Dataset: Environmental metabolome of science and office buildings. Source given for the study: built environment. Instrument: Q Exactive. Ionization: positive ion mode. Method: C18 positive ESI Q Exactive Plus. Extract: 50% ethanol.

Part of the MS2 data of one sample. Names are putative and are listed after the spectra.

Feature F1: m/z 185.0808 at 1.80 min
84.960 | 4; 110.036 | 2; 125.060 | 27 <C7H9O2+ (C2H4O2 lost)>; 153.054 | 100 <C8H9O3+ (CH4O lost)>; 154.062 | 25 <C8H10O3+•>; 170.057 | 7; 185.081 | 58 <C9H13O4+ precursor>
Feature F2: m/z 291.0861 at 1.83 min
123.044 | 51 <C7H7O2+>; 124.047 | 3; 139.039 | 100 <C7H7O3+>; 140.042 | 4; 147.044 | 16 <C9H7O2+>; 151.039 | 3 <C8H7O3+>; 161.060 | 4 <C10H9O2+>; 165.054 | 19 <C9H9O3+>; 169.049 | 2 <C8H9O4+>; 179.070 | 3 <C10H11O3+>; 207.065 | 9 <C11H11O4+ (C4H4O2 lost)>; 273.074 | 2; 291.085 | 11 <C15H15O6+ precursor>
Feature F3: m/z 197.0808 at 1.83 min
73.028 | 41 <C3H5O2+>; 95.049 | 6 <C6H7O+>; 99.044 | 5 <C5H7O2+ (C5H6O2 lost)>; 109.065 | 6 <C7H9O+ (C3H4O3 lost)>; 113.964 | 13; 125.060 | 43 <C7H9O2+ (C3H4O2 lost)>; 131.974 | 9; 137.060 | 9 <C8H9O2+ (C2H4O2 lost)>; 137.096 | 6; 151.039 | 100 <C8H7O3+ (C2H6O lost)>; 151.075 | 10 <C9H11O2+ (CH2O2 lost)>; 151.112 | 5; 152.042 | 4; 174.985 | 25; 179.070 | 52 <C10H11O3+ (H2O lost)>; 179.106 | 9; 182.057 | 20 <C9H10O4+•>; 197.081 | 42 <C10H13O4+ precursor>
Feature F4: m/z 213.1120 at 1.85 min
88.076 | 10; 99.044 | 10 <C5H7O2+>; 107.049 | 37 <C7H7O+>; 107.085 | 9 <C8H11+>; 125.060 | 9 <C7H9O2+ (C4H8O2 lost)>; 135.080 | 24 <C9H11O+ (C2H6O3 lost)>; 140.047 | 19 <C7H8O3+•>; 149.096 | 9 <C10H13O+ (CH2O2 + H2O lost)>; 149.940 | 24; 153.091 | 17 <C9H13O2+ (C2H4O2 lost)>; 155.070 | 41 <C8H11O3+ (C3H6O lost)>; 163.039 | 29; 163.075 | 38 <C10H11O2+ (CH6O2 lost)>; 167.070 | 100 <C9H11O3+ (C2H6O lost)>; 177.091 | 12 <C11H13O2+ (2 H2O lost)>; 195.101 | 44 <C11H15O3+ (H2O lost)>; 195.150 | 11; 213.110 | 24 <C11H17O4+ precursor>
Feature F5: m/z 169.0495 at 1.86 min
81.033 | 5 <C5H5O+ (C3H4O3 lost)>; 81.070 | 8 <C6H9+ (C2O4 lost)>; 95.085 | 17; 99.044 | 5 <C5H7O2+ (C3H2O2 lost)>; 105.070 | 6; 109.028 | 34 <C6H5O2+ (C2H4O2 lost)>; 109.065 | 15; 111.044 | 10 <C6H7O2+ (C2H2O2 lost)>; 123.080 | 38; 126.031 | 15 <C6H6O3+•>; 141.054 | 100 <C7H9O3+ (CO lost)>; 141.091 | 10; 142.058 | 5; 146.961 | 6; 151.075 | 17; 154.026 | 6; 155.034 | 6 <C7H7O4+ (CH2 lost)>; 169.049 | 91 <C8H9O4+ precursor>
Feature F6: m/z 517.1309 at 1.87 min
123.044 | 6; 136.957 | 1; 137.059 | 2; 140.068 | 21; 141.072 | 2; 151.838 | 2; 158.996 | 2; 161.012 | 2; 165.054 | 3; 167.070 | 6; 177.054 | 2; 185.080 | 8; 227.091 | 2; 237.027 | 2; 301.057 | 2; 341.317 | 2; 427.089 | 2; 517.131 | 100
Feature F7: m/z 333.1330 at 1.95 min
105.033 | 2; 137.060 | 86 <C8H9O2+>; 138.063 | 5; 149.060 | 27; 150.063 | 4; 167.070 | 100 <C9H11O3+>; 168.074 | 6; 243.101 | 2; 271.097 | 3; 283.096 | 4; 288.099 | 9; 303.123 | 3
Feature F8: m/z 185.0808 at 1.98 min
84.960 | 4; 110.036 | 3; 125.060 | 27 <C7H9O2+ (C2H4O2 lost)>; 153.054 | 100 <C8H9O3+ (CH4O lost)>; 154.062 | 26 <C8H10O3+•>; 170.057 | 8; 185.081 | 58 <C9H13O4+ precursor>
Feature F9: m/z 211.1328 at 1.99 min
71.049 | 10 <C4H7O+>; 93.070 | 10 <C7H9+>; 95.049 | 30 <C6H7O+>; 95.085 | 8 <C7H11+>; 99.044 | 100 <C5H7O2+>; 105.033 | 19 <C7H5O+>; 109.065 | 23 <C7H9O+>; 109.101 | 5 <C8H13+>; 123.080 | 5 <C8H11O+ (C4H8O2 lost)>; 133.101 | 10 <C10H13+ (C2H6O3 lost)>; 135.080 | 20 <C9H11O+ (C3H8O2 lost)>; 149.060 | 40 <C9H9O2+ (C3H10O lost)>; 151.111 | 15 <C10H15O+ (C2H4O2 lost)>; 153.091 | 16 <C9H13O2+ (C3H6O lost)>; 169.122 | 34 <C10H17O2+ (C2H2O lost)>; 175.111 | 6 <C12H15O+ (2 H2O lost)>; 193.121 | 9 <C12H17O2+ (H2O lost)>; 211.131 | 12 <C12H19O3+ precursor>
Feature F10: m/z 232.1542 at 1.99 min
56.050 | 12 <C3H6N+>; 74.060 | 19 <C3H8NO+>; 86.060 | 81 <C4H8NO+>; 95.049 | 11 <C6H7O+>; 95.085 | 11 <C7H11+>; 99.044 | 13 <C5H7O2+>; 102.055 | 55 <C4H8NO2+>; 118.050 | 16 <C4H8NO3+>; 132.065 | 100 <C5H10NO3+>; 168.138 | 12 <C10H18NO+ (CH2O2 + H2O lost)>; 173.096 | 14; 174.128 | 14; 179.106 | 21 <C11H15O2+ (2 H2O + NH3 lost)>; 186.148 | 41 <C10H20NO2+ (CH2O2 lost)>; 191.068 | 14; 197.117 | 13 <C11H17O3+ (H2O + NH3 lost)>; 214.143 | 18 <C11H20NO3+ (H2O lost)>; 232.155 | 29 <C11H22NO4+ precursor>
Feature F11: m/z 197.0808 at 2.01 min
73.028 | 39 <C3H5O2+>; 95.049 | 3; 109.065 | 3; 113.964 | 7; 125.060 | 40 <C7H9O2+ (C3H4O2 lost)>; 131.974 | 5; 133.101 | 3; 137.060 | 6 <C8H9O2+ (C2H4O2 lost)>; 137.096 | 5; 151.039 | 100 <C8H7O3+ (C2H6O lost)>; 151.075 | 6 <C9H11O2+ (CH2O2 lost)>; 151.112 | 3; 152.042 | 4; 174.985 | 14; 179.070 | 50 <C10H11O3+ (H2O lost)>; 179.105 | 7; 182.057 | 15 <C9H10O4+•>; 197.081 | 34 <C10H13O4+ precursor>
Feature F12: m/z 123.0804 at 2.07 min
53.039 | 2 <C4H5+ (C4H6O lost)>; 55.018 | 3 <C3H3O+ (C5H8 lost)>; 55.055 | 3 <C4H7+ (C4H4O lost)>; 67.054 | 25 <C5H7+ (C3H4O lost)>; 79.018 | 5 <C5H3O+ (C3H8 lost)>; 79.054 | 14 <C6H7+ (C2H4O lost)>; 80.049 | 6; 81.033 | 3 <C5H5O+ (C3H6 lost)>; 81.070 | 26 <C6H9+ (C2H2O lost)>; 88.023 | 4; 93.070 | 8 <C7H9+ (CH2O lost)>; 95.049 | 49 <C6H7O+ (C2H4 lost)>; 95.085 | 48 <C7H11+ (CO lost)>; 96.044 | 8; 96.052 | 2; 96.089 | 3; 105.070 | 6 <C8H9+ (H2O lost)>; 123.080 | 100 <C8H11O+ precursor>
Feature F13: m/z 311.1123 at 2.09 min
103.039 | 21 <C4H7O3+>; 181.085 | 10 <C10H13O3+>; 192.077 | 17 <C11H12O3+•>; 197.081 | 51 <C10H13O4+>; 206.057 | 24 <C11H10O4+•>; 209.080 | 12 <C11H13O4+>; 211.075 | 23 <C14H11O2+>; 221.081 | 100 <C12H13O4+ (C3H6O3 lost)>; 223.096 | 26 <C12H15O4+ (C3H4O3 lost)>; 236.068 | 40 <C12H12O5+•>; 247.095 | 16; 249.074 | 10; 251.090 | 35 <C13H15O5+ (C2H4O2 lost)>; 263.091 | 12 <C14H15O5+ (CH4O2 lost)>; 275.089 | 18; 293.102 | 17 <C15H17O6+ (H2O lost)>; 293.136 | 18; 311.111 | 41 <C15H19O7+ precursor>
Feature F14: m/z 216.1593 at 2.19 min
71.049 | 2; 86.060 | 30 <C4H8NO+>; 87.044 | 22 <C4H7O2+>; 95.085 | 6 <C7H11+>; 98.060 | 6 <C5H8NO+>; 100.076 | 2; 111.080 | 8 <C7H11O+>; 130.123 | 14 <C7H16NO+ (C4H6O2 lost)>; 139.075 | 10 <C8H11O2+ (C3H11NO lost)>; 151.937 | 2; 181.086 | 8; 198.149 | 100 <C11H20NO2+ (H2O lost)>; 199.096 | 4; 199.152 | 7; 216.159 | 44 <C11H22NO3+ precursor>
Feature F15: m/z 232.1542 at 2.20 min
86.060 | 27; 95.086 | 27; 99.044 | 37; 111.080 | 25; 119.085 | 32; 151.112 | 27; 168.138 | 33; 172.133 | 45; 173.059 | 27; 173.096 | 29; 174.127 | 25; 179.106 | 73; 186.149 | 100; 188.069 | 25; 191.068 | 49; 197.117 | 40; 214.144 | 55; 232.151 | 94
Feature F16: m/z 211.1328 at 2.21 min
71.049 | 9 <C4H7O+>; 93.070 | 9 <C7H9+>; 95.049 | 38 <C6H7O+>; 95.085 | 7 <C7H11+>; 99.044 | 100 <C5H7O2+>; 105.033 | 10 <C7H5O+>; 107.085 | 4; 109.065 | 23 <C7H9O+>; 111.080 | 4 <C7H11O+>; 133.101 | 11 <C10H13+ (C2H6O3 lost)>; 135.080 | 28 <C9H11O+ (C3H8O2 lost)>; 149.060 | 20 <C9H9O2+ (C3H10O lost)>; 151.112 | 15 <C10H15O+ (C2H4O2 lost)>; 153.091 | 23 <C9H13O2+ (C3H6O lost)>; 169.122 | 35 <C10H17O2+ (C2H2O lost)>; 175.112 | 8 <C12H15O+ (2 H2O lost)>; 193.122 | 8 <C12H17O2+ (H2O lost)>; 211.132 | 11 <C12H19O3+ precursor>
Feature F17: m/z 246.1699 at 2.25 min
86.096 | 7; 93.070 | 10 <C7H9+>; 95.049 | 49 <C6H7O+>; 95.085 | 11 <C7H11+>; 99.044 | 90 <C5H7O2+>; 109.065 | 31 <C7H9O+>; 124.087 | 9; 133.101 | 17 <C10H13+>; 135.080 | 36 <C9H11O+>; 151.112 | 35 <C10H15O+ (C2H9NO3 lost)>; 153.091 | 62 <C9H13O2+ (C3H11NO2 lost)>; 169.122 | 51 <C10H17O2+ (C2H7NO2 lost)>; 175.111 | 18 <C12H15O+ (H9NO3 lost)>; 193.122 | 44 <C12H17O2+ (2 H2O + NH3 lost)>; 211.133 | 100 <C12H19O3+ (H2O + NH3 lost)>; 212.136 | 8; 229.143 | 14 <C12H21O4+ (NH3 lost)>; 246.170 | 7 <C12H24NO4+ precursor>
Feature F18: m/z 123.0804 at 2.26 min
53.039 | 3 <C4H5+ (C4H6O lost)>; 55.055 | 3 <C4H7+ (C4H4O lost)>; 56.965 | 2; 67.054 | 25 <C5H7+ (C3H4O lost)>; 79.018 | 10 <C5H3O+ (C3H8 lost)>; 79.054 | 10 <C6H7+ (C2H4O lost)>; 80.049 | 9; 81.033 | 4 <C5H5O+ (C3H6 lost)>; 81.070 | 30 <C6H9+ (C2H2O lost)>; 88.023 | 6; 93.070 | 8 <C7H9+ (CH2O lost)>; 95.049 | 55 <C6H7O+ (C2H4 lost)>; 95.085 | 46 <C7H11+ (CO lost)>; 96.044 | 11; 96.089 | 2; 105.033 | 3; 105.070 | 6 <C8H9+ (H2O lost)>; 123.080 | 100 <C8H11O+ precursor>
Feature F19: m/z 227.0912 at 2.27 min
109.065 | 5 <C7H9O+>; 125.060 | 5 <C7H9O2+>; 137.060 | 5 <C8H9O2+ (C3H6O3 lost)>; 139.075 | 12 <C8H11O2+ (C3H4O3 lost)>; 151.075 | 5 <C9H11O2+ (C2H4O3 lost)>; 152.047 | 7; 155.070 | 5 <C8H11O3+ (C3H4O2 lost)>; 163.039 | 5 <C9H7O3+ (C2H8O2 lost)>; 166.062 | 15 <C9H10O3+•>; 167.070 | 100 <C9H11O3+ (C2H4O2 lost)>; 168.073 | 5; 178.062 | 50 <C10H10O3+•>; 181.086 | 16 <C10H13O3+ (CH2O2 lost)>; 183.065 | 5 <C9H11O4+ (C2H4O lost)>; 195.065 | 26 <C10H11O4+ (CH4O lost)>; 196.072 | 5; 209.081 | 53 <C11H13O4+ (H2O lost)>; 227.091 | 34 <C11H15O5+ precursor>
Feature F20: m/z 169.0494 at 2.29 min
71.049 | 12 <C4H7O+ (C4H2O3 lost)>; 81.070 | 11 <C6H9+ (C2O4 lost)>; 95.085 | 20; 99.044 | 62 <C5H7O2+ (C3H2O2 lost)>; 105.070 | 8; 109.028 | 35 <C6H5O2+ (C2H4O2 lost)>; 109.065 | 18; 111.044 | 10 <C6H7O2+ (C2H2O2 lost)>; 123.080 | 42; 125.060 | 7 <C7H9O2+ (CO2 lost)>; 126.031 | 15 <C6H6O3+•>; 127.039 | 9 <C6H7O3+ (C2H2O lost)>; 141.054 | 100 <C7H9O3+ (CO lost)>; 141.091 | 7; 146.961 | 7; 151.075 | 32; 155.034 | 22 <C7H7O4+ (CH2 lost)>; 169.049 | 93 <C8H9O4+ precursor>

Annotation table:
F1 (185.0808): [M+H]+ of 3,4,5-Trimethoxyphenol (C9H12O4); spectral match. COc1cc(O)cc(OC)c1OC. Compound class: Benzenoids / Phenols.
F2 (291.0861): Level 2: epicatechin | C15H14O6 | [M+H]+ | Oc1cc(C2Oc3cc(O)cc(O)c3CC2O)ccc1O The isomer 3`,4,4`,5,7-Pentahydroxyflavan (Oc1cc(O)c2c(c1)OC(c1ccc(O)c(O)c1)CC2O) fits about as well. Belongs to Flavonoids.
F3 (197.0808): Composition C10H13O4+; not identified further. Likely class: Organooxygen compounds. Confidence 1.00.
F4 (213.1120): Ion C11H17O4+, likely [M+H]+ of C11H16O4; structure open.
F5 (169.0495): Ion C8H9O4+, likely [M+H]+ of C8H8O4; structure open.
Chance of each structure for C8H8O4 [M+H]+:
  2,6-Dimethoxyquinone, COC1=CC(=O)C=C(OC)C1=O (18%)
  2,5-Dimethoxy-1,4-benzoquinone, COC1=CC(=O)C(OC)=CC1=O (14%)
  4,5-dimethoxycyclohexa-3,5-diene-1,2-dione, COC1=CC(=O)C(=O)C=C1OC (5%)
  3,5-dimethoxycyclohexa-3,5-diene-1,2-dione, COC1=CC(=O)C(=O)C(OC)=C1 (4%)
  other (59%)
F6 (517.1309): Unassigned.
F7 (333.1330): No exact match. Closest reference: Epiafzelechin Trimethyl Ether, COc1ccc(C2Oc3cc(OC)cc(OC)c3CC2O)cc1 ([M+H]+ 317.1384), shifted by +15.9949 (+O). That gives C18H20O6 ([M+H]+). The link is tentative.
F8 (185.0808): Level 2: 3,4,5-Trimethoxyphenol | C9H12O4 | [M+H]+ | COc1cc(O)cc(OC)c1OC. Class: Benzenoids / Phenols.
F9 (211.1328): Composition C12H19O3+; not identified further.
F10 (232.1542): Composition C11H22NO4+; not identified further.
F11 (197.0808): Composition C10H13O4+; not identified further. Likely class: Organooxygen compounds. Confidence 1.00.
F12 (123.0804): Composition C8H11O+; not identified further.
F13 (311.1123): Composition C15H19O7+; not identified further. Confidence 0.99.
F14 (216.1593): Ion C11H22NO3+, likely [M+H]+ of C11H21NO3; structure open. Confidence 0.95.
F15 (232.1542): Unassigned.
F16 (211.1328): Composition C12H19O3+; not identified further. Confidence 1.00.
F17 (246.1699): Composition C12H24NO4+; not identified further.
F18 (123.0804): Composition C8H11O+; not identified further.
F19 (227.0912): Composition C11H15O5+; not identified further. Confidence 1.00.
F20 (169.0494): Ion C8H9O4+, likely [M+H]+ of C8H8O4; structure open.
Chance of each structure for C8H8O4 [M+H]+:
  2,6-Dimethoxyquinone, COC1=CC(=O)C=C(OC)C1=O (18%)
  2,5-Dimethoxy-1,4-benzoquinone, COC1=CC(=O)C(OC)=CC1=O (14%)
  4,5-dimethoxycyclohexa-3,5-diene-1,2-dione, COC1=CC(=O)C(=O)C=C1OC (5%)
  3,5-dimethoxycyclohexa-3,5-diene-1,2-dione, COC1=CC(=O)C(=O)C(OC)=C1 (4%)
  other (59%)
